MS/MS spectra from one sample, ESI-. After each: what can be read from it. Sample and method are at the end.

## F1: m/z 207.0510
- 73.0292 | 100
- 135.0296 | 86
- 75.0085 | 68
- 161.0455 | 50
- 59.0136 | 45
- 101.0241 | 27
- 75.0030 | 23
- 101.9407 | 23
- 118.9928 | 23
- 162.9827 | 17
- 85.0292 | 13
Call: Composition C7H11O7-; not identified further. Class: Organooxygen compounds. Retention time: 7.9 min. Energy setting: 35.
Peak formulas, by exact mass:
m/z 59.0136 C2H3O2- loss of C5H8O5
m/z 73.0292 C3H5O2- loss of C4H6O5
m/z 75.0085 C2H3O3- loss of C5H8O4
m/z 85.0292 C4H5O2- loss of C3H6O5
m/z 101.0241 C4H5O3- loss of C3H6O4
m/z 135.0296 C4H7O5- loss of C3H4O2
m/z 161.0455 C6H9O5- loss of CH2O2

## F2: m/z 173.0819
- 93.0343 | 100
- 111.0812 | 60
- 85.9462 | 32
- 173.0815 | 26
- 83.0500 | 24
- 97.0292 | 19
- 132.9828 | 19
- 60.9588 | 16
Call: Composition C8H13O4-; not identified further. Class: Fatty Acyls. Retention time: 8.0 min. Energy setting: 35.
Peak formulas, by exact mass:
m/z 83.0500 C5H7O- loss of C3H6O3
m/z 93.0343 C6H5O- loss of C2H8O3
m/z 97.0292 C5H5O2- loss of C3H8O2
m/z 111.0812 C7H11O- loss of CH2O3
m/z 173.0815 precursor

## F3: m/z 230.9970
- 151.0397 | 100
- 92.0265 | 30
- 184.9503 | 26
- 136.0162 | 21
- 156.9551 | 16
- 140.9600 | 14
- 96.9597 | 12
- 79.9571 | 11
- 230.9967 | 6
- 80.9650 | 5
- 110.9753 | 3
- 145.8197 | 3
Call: Ion C8H7O6S-, likely [M-H]- of C8H8O6S; structure open. Retention time: 8.0 min. Energy setting: 35.
Peak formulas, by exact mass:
m/z 80.9650 HO3S- loss of C8H6O3
m/z 92.0265 C6H4O-•
m/z 96.9597 HO4S- loss of C8H6O2
m/z 136.0162 C7H4O3-•
m/z 151.0397 C8H7O3- loss of SO3
m/z 230.9967 precursor
Structure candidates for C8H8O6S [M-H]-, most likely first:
methyl-4-hydroxybenzoate O-sulfate, COC(=O)c1ccc(OS(=O)(=O)O)cc1 27%
Vanillin-4-sulfate, COc1cc(C=O)ccc1OS(=O)(=O)O 4%
COC(=O)c1cccc(OS(=O)(=O)O)c1 (in silico) 4%
other 65%

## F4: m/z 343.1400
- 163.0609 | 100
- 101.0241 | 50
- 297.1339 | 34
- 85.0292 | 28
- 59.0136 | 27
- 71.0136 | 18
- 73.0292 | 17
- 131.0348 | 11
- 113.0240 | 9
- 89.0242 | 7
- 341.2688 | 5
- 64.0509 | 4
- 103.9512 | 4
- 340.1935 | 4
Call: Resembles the [M+HCOO]- spectrum of 2-Phenylethyl D-rutinoside (CC1OC(OCC2OC(OCCc3ccccc3)C(O)C(O)C2O)C(O)C(O)C1O, m/z 475.1821); the precursor differs by -C5H8O4. (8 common, 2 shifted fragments) Likely C15H22O6, observed as [M+HCOO]-. The formula is firmer than the structure. Retention time: 8.0 min. Energy setting: 35.
Peak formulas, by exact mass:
m/z 59.0136 C2H3O2-
m/z 71.0136 C3H3O2-
m/z 73.0292 C3H5O2-
m/z 85.0292 C4H5O2-
m/z 89.0242 C3H5O3-
m/z 101.0241 C4H5O3-
m/z 113.0240 C5H5O3-
m/z 131.0348 C5H7O4-
m/z 163.0609 C6H11O5- loss of C10H12O3
m/z 297.1339 C15H21O6- loss of CH2O2

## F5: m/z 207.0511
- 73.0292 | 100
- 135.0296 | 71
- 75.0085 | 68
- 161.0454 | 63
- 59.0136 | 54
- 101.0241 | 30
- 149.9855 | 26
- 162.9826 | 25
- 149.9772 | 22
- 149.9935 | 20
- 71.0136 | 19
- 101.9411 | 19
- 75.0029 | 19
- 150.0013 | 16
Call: Composition C7H11O7-; not identified further. Retention time: 8.1 min. Energy setting: 35.
Peak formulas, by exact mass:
m/z 59.0136 C2H3O2- loss of C5H8O5
m/z 71.0136 C3H3O2- loss of C4H8O5
m/z 73.0292 C3H5O2- loss of C4H6O5
m/z 75.0085 C2H3O3- loss of C5H8O4
m/z 101.0241 C4H5O3- loss of C3H6O4
m/z 135.0296 C4H7O5- loss of C3H4O2
m/z 161.0454 C6H9O5- loss of CH2O2

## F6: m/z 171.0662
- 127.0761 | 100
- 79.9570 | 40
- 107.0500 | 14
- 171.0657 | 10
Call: Ion C8H11O4-, likely [M-H]- of C8H12O4; structure open. Retention time: 8.1 min. Energy setting: 35.
Peak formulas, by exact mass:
m/z 107.0500 C7H7O- loss of CH2O2 + H2O
m/z 127.0761 C7H11O2- loss of CO2
m/z 171.0657 precursor
Structure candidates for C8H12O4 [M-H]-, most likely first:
1,4-Cyclohexanedicarboxylic acid, O=C(O)C1CCC(C(=O)O)CC1 23%
1,2-Cyclohexanedicarboxylic acid, O=C(O)C1CCCCC1C(=O)O 7%
1,3-Cyclohexanedicarboxylic acid, O=C(O)C1CCCC(C(=O)O)C1 6%
cyclohexane-1,1-dicarboxylic acid, O=C(O)C1(C(=O)O)CCCCC1 3%
other 61%

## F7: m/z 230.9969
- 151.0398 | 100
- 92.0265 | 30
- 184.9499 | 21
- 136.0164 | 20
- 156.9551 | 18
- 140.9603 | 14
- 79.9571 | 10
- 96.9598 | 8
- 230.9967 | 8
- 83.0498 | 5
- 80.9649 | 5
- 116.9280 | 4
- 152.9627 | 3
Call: Ion C8H7O6S-, likely [M-H]- of C8H8O6S; structure open. Retention time: 8.1 min. Energy setting: 35.
Peak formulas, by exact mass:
m/z 80.9649 HO3S- loss of C8H6O3
m/z 83.0498 C5H7O- loss of C3O5S
m/z 92.0265 C6H4O-•
m/z 96.9598 HO4S- loss of C8H6O2
m/z 136.0164 C7H4O3-•
m/z 151.0398 C8H7O3- loss of SO3
m/z 230.9967 precursor
Structure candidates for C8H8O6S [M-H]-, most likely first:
methyl-4-hydroxybenzoate O-sulfate, COC(=O)c1ccc(OS(=O)(=O)O)cc1 27%
Vanillin-4-sulfate, COc1cc(C=O)ccc1OS(=O)(=O)O 4%
COC(=O)c1cccc(OS(=O)(=O)O)c1 (in silico) 4%
other 65%

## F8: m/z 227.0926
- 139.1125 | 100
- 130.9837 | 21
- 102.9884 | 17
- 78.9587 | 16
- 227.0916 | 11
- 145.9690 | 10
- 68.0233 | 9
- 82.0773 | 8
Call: Ion C11H15O5-, likely [M-H]- of C11H16O5; structure open. Retention time: 8.1 min. Energy setting: 35.
Peak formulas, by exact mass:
m/z 139.1125 C9H15O- loss of C2O4
m/z 227.0916 precursor

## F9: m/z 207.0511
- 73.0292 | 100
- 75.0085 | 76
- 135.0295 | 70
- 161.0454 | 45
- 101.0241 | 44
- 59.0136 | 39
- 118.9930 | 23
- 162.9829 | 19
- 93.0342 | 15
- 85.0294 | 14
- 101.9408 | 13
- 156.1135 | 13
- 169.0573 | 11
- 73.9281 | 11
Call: Composition C7H11O7-; not identified further. Class: Organooxygen compounds. Retention time: 8.2 min. Energy setting: 35.
Peak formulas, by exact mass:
m/z 59.0136 C2H3O2- loss of C5H8O5
m/z 73.0292 C3H5O2- loss of C4H6O5
m/z 75.0085 C2H3O3- loss of C5H8O4
m/z 85.0294 C4H5O2- loss of C3H6O5
m/z 93.0342 C6H5O- loss of CH6O6
m/z 101.0241 C4H5O3- loss of C3H6O4
m/z 135.0295 C4H7O5- loss of C3H4O2
m/z 161.0454 C6H9O5- loss of CH2O2

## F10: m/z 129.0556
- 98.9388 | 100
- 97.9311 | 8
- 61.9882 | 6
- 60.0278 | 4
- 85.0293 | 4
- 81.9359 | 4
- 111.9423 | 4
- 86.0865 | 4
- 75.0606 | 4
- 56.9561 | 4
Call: Not annotated. Retention time: 8.2 min. Energy setting: 35.

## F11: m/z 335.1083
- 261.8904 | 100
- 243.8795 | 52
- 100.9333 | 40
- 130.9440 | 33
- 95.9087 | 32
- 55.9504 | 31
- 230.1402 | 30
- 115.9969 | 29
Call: No confident match or formula. Retention time: 8.2 min. Energy setting: 35.

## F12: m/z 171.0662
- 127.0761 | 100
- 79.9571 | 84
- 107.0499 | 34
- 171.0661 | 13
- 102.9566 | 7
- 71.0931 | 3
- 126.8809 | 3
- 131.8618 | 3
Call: Ion C8H11O4-, likely [M-H]- of C8H12O4; structure open. Retention time: 8.2 min. Energy setting: 35.
Peak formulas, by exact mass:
m/z 107.0499 C7H7O- loss of CH2O2 + H2O
m/z 127.0761 C7H11O2- loss of CO2
m/z 171.0661 precursor
Structure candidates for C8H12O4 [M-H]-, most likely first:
1,4-Cyclohexanedicarboxylic acid, O=C(O)C1CCC(C(=O)O)CC1 23%
1,2-Cyclohexanedicarboxylic acid, O=C(O)C1CCCCC1C(=O)O 7%
1,3-Cyclohexanedicarboxylic acid, O=C(O)C1CCCC(C(=O)O)C1 6%
cyclohexane-1,1-dicarboxylic acid, O=C(O)C1(C(=O)O)CCCCC1 3%
other 61%

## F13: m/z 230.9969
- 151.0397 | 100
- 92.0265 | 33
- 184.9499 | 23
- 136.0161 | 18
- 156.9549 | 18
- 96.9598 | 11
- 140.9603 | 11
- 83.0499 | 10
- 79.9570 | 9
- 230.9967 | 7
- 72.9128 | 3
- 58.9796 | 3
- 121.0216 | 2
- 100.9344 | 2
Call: Ion C8H7O6S-, likely [M-H]- of C8H8O6S; structure open. Retention time: 8.2 min. Energy setting: 35.
Peak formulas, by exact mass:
m/z 83.0499 C5H7O- loss of C3O5S
m/z 92.0265 C6H4O-•
m/z 96.9598 HO4S- loss of C8H6O2
m/z 136.0161 C7H4O3-•
m/z 151.0397 C8H7O3- loss of SO3
m/z 230.9967 precursor
Structure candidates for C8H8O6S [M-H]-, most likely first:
methyl-4-hydroxybenzoate O-sulfate, COC(=O)c1ccc(OS(=O)(=O)O)cc1 27%
Vanillin-4-sulfate, COc1cc(C=O)ccc1OS(=O)(=O)O 4%
COC(=O)c1cccc(OS(=O)(=O)O)c1 (in silico) 4%
other 65%

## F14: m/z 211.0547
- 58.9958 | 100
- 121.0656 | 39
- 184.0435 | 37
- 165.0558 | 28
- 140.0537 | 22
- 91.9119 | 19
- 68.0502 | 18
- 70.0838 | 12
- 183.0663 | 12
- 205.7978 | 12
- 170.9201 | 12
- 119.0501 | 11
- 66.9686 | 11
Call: Ion C9H11N2O2S-, likely [M-H]- of C9H12N2O2S; structure open. Class: Carboxylic acids and derivatives. Retention time: 8.2 min. Energy setting: 35.
Peak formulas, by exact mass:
m/z 58.9958 C2H3S- loss of C7H8N2O2
m/z 68.0502 C4H6N- loss of C5H5NO2S
m/z 119.0501 C8H7O- loss of CH4N2OS
m/z 121.0656 C8H9O- loss of CH2N2OS
m/z 140.0537 C7H10NS- loss of C2HNO2
m/z 184.0435 C8H10NO2S- loss of HCN

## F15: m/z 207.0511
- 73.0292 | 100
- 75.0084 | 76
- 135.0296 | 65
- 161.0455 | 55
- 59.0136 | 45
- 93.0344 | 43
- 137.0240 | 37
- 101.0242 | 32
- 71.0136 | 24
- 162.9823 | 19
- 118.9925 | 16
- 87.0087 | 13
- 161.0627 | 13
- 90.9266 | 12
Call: Composition C7H11O7-; not identified further. Retention time: 8.2 min. Energy setting: 35.
Peak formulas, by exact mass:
m/z 59.0136 C2H3O2- loss of C5H8O5
m/z 71.0136 C3H3O2- loss of C4H8O5
m/z 73.0292 C3H5O2- loss of C4H6O5
m/z 75.0084 C2H3O3- loss of C5H8O4
m/z 87.0087 C3H3O3- loss of C4H8O4
m/z 93.0344 C6H5O- loss of CH6O6
m/z 101.0242 C4H5O3- loss of C3H6O4
m/z 135.0296 C4H7O5- loss of C3H4O2
m/z 161.0455 C6H9O5- loss of CH2O2

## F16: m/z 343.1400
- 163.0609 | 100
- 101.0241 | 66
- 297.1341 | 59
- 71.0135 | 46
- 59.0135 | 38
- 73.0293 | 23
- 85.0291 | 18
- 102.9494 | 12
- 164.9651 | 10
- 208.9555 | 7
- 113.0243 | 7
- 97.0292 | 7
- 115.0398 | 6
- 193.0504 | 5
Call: Composition C16H23O8-; not identified further. Retention time: 8.3 min. Energy setting: 35.
Peak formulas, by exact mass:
m/z 59.0135 C2H3O2-
m/z 71.0135 C3H3O2-
m/z 73.0293 C3H5O2-
m/z 85.0291 C4H5O2-
m/z 97.0292 C5H5O2-
m/z 101.0241 C4H5O3-
m/z 113.0243 C5H5O3-
m/z 115.0398 C5H7O3-
m/z 163.0609 C6H11O5- loss of C10H12O3
m/z 193.0504 C10H9O4- loss of C6H14O4
m/z 297.1341 C15H21O6- loss of CH2O2

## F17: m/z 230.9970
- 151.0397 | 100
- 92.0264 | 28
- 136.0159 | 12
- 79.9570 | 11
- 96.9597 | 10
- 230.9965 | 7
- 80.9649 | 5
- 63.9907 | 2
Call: Ion C8H7O6S-, likely [M-H]- of C8H8O6S; structure open. Retention time: 8.3 min. Energy setting: 35.
Peak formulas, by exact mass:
m/z 80.9649 HO3S- loss of C8H6O3
m/z 92.0264 C6H4O-•
m/z 96.9597 HO4S- loss of C8H6O2
m/z 136.0159 C7H4O3-•
m/z 151.0397 C8H7O3- loss of SO3
m/z 230.9965 precursor
Structure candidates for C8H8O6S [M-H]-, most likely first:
methyl-4-hydroxybenzoate O-sulfate, COC(=O)c1ccc(OS(=O)(=O)O)cc1 27%
Vanillin-4-sulfate, COc1cc(C=O)ccc1OS(=O)(=O)O 4%
COC(=O)c1cccc(OS(=O)(=O)O)c1 (in silico) 4%
other 65%

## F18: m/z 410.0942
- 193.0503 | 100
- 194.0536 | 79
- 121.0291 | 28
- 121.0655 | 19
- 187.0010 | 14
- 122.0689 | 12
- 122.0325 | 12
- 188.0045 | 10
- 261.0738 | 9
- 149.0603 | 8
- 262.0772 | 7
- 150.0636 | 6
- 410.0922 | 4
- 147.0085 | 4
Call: Unknown. Retention time: 8.3 min. Energy setting: 35.

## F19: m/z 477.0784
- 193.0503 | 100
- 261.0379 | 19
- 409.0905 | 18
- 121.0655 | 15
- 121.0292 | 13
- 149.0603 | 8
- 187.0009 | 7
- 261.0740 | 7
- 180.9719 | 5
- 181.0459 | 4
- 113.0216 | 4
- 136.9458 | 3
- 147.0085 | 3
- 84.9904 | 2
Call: Unassigned. Retention time: 8.3 min. Energy setting: 35.

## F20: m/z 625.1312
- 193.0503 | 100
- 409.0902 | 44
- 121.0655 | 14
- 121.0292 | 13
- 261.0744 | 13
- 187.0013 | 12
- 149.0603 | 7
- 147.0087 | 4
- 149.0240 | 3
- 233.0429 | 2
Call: No confident match or formula. Retention time: 8.3 min. Energy setting: 35.

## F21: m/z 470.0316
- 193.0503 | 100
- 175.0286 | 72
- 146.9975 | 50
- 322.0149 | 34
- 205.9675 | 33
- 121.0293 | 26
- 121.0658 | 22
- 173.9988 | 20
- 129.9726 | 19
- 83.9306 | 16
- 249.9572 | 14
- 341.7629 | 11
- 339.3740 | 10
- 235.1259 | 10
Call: No annotation. Retention time: 8.4 min. Energy setting: 35.

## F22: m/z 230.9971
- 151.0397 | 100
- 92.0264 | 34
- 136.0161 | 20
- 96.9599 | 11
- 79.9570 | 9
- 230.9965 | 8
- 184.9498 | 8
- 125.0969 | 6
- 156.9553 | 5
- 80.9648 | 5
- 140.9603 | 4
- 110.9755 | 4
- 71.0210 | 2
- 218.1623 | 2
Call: Ion C8H7O6S-, likely [M-H]- of C8H8O6S; structure open. Retention time: 8.4 min. Energy setting: 35.
Peak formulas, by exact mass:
m/z 80.9648 HO3S- loss of C8H6O3
m/z 92.0264 C6H4O-•
m/z 96.9599 HO4S- loss of C8H6O2
m/z 136.0161 C7H4O3-•
m/z 151.0397 C8H7O3- loss of SO3
m/z 230.9965 precursor
Structure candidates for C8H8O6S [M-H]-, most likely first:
methyl-4-hydroxybenzoate O-sulfate, COC(=O)c1ccc(OS(=O)(=O)O)cc1 27%
Vanillin-4-sulfate, COc1cc(C=O)ccc1OS(=O)(=O)O 4%
COC(=O)c1cccc(OS(=O)(=O)O)c1 (in silico) 4%
other 65%

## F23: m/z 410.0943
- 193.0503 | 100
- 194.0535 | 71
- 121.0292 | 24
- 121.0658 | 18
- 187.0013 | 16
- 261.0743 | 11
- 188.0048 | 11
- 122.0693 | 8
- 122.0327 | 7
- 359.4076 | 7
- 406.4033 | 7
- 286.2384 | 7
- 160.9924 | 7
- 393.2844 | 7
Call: No confident match or formula. Retention time: 8.4 min. Energy setting: 35.

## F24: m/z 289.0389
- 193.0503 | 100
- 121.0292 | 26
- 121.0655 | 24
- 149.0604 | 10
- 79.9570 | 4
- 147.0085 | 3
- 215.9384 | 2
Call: Level 4: C11H13O7S-. Retention time: 8.4 min. Energy setting: 35.
Peak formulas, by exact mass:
m/z 121.0292 C7H5O2- loss of C4H8O5S
m/z 121.0655 C8H9O- loss of C3H4O6S
m/z 149.0604 C9H9O2- loss of C2H4O5S
m/z 193.0503 C10H9O4- loss of CH4O3S

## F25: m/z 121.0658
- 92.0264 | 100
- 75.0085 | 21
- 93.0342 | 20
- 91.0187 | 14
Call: Composition C8H9O-; not identified further. Retention time: 8.4 min. Energy setting: 35.
Peak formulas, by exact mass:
m/z 92.0264 C6H4O-•
m/z 93.0342 C6H5O- loss of C2H4

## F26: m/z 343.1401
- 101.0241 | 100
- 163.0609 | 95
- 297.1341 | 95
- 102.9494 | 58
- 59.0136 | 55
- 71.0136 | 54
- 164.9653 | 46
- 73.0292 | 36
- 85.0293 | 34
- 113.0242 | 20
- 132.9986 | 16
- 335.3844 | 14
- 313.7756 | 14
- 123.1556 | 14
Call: Composition C16H23O8-; not identified further. Retention time: 8.4 min. Energy setting: 35.
Peak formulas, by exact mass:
m/z 59.0136 C2H3O2-
m/z 71.0136 C3H3O2-
m/z 73.0292 C3H5O2-
m/z 85.0293 C4H5O2-
m/z 101.0241 C4H5O3-
m/z 113.0242 C5H5O3-
m/z 163.0609 C6H11O5- loss of C10H12O3
m/z 297.1341 C15H21O6- loss of CH2O2

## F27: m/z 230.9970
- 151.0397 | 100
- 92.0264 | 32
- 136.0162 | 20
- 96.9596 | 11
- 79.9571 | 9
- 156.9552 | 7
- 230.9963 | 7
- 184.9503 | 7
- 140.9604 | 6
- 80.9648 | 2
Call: Ion C8H7O6S-, likely [M-H]- of C8H8O6S; structure open. Retention time: 8.5 min. Energy setting: 35.
Peak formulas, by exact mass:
m/z 92.0264 C6H4O-•
m/z 96.9596 HO4S- loss of C8H6O2
m/z 136.0162 C7H4O3-•
m/z 151.0397 C8H7O3- loss of SO3
m/z 230.9963 precursor
Structure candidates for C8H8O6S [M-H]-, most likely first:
methyl-4-hydroxybenzoate O-sulfate, COC(=O)c1ccc(OS(=O)(=O)O)cc1 27%
Vanillin-4-sulfate, COc1cc(C=O)ccc1OS(=O)(=O)O 4%
COC(=O)c1cccc(OS(=O)(=O)O)c1 (in silico) 4%
other 65%

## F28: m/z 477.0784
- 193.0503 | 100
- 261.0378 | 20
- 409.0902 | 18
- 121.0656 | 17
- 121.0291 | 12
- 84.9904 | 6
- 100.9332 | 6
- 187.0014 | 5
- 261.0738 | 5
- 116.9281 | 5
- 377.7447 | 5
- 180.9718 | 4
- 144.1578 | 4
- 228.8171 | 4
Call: Unknown. Retention time: 8.5 min. Energy setting: 35.

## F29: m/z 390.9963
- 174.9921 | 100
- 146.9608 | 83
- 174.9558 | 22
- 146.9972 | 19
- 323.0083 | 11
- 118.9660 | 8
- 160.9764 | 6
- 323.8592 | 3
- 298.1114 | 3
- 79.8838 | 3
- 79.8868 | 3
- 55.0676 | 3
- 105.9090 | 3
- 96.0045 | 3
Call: No annotation. Retention time: 8.5 min. Energy setting: 35.

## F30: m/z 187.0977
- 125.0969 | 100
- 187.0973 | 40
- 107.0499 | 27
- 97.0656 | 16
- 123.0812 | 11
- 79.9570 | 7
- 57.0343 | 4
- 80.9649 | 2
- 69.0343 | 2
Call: Putatively Azelaic acid (C9H16O4, [M-H]-): O=C(O)CCCCCCCC(=O)O. (Fatty Acyls). Retention time: 8.5 min. Energy setting: 35.
Peak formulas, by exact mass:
m/z 57.0343 C3H5O- loss of C6H10O3
m/z 69.0343 C4H5O- loss of C5H10O3
m/z 97.0656 C6H9O- loss of C3H6O3
m/z 123.0812 C8H11O- loss of CH2O2 + H2O
m/z 125.0969 C8H13O- loss of CH2O3
m/z 187.0973 precursor

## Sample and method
Species: Homo sapiens
Instrument: Thermo Fusion Tribrid Orbitrap
Preparation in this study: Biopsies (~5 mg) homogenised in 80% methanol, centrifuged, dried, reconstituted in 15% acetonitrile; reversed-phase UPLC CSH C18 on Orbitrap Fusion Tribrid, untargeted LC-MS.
This injection: clinical group: ulcerative colitis; material: colon biopsy; treatment: before FMT-AID; chromatography: Reversed phase; ACQUITY UPLC CSH C18 (100 x 1 mm, 1.7 um); factor: Pre-FMT
Title: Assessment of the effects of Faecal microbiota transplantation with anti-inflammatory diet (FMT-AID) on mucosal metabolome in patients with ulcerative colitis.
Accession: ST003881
